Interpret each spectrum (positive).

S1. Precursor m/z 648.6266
> [630.6174 100] C42H80NO2+ loss of H2O
> [264.2697 52] C18H34N+
> [648.6270 22] precursor
> [612.6068 16] C42H78NO+ loss of 2 H2O
> [282.2798 9] C18H36NO+
> [252.2693 6] C17H34N+
> [600.6063 4]
Interpretation: [M+H]+ of Cer 18:1;O2/24:1, C42H81NO3 (rule-based lipid annotation). It comes off at 8.5 min.

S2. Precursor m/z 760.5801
> [760.5813 100] precursor
> [184.0735 14] C5H15NO4P+
> [372.0666 3]
> [281.0529 3]
> [431.0849 2]
> [575.4858 1]
> [355.0689 1]
> [566.0844 1]
> [505.1224 1]
> [195.0380 1]
Interpretation: Fragments are those of a phosphatidylcholine. Mass fits PC 34:1, C42H82NO8P, as [M+H]+. Sum composition; the individual chains are not resolved. It comes off at 8.9 min.

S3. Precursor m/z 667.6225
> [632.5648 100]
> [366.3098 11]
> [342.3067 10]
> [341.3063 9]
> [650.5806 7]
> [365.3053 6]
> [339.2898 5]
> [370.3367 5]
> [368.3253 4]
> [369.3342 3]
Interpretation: Unknown. It comes off at 8.6 min.

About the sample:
Source: Mus musculus
Sample: health: diabetic; method: positive ion mode; genotype: db/db diabetic; material: Kidney
Project: Metabolomics Workbench ST000667 - GNPS - Diabetic Microvascular Plasma/Tissue Comparison
Accession: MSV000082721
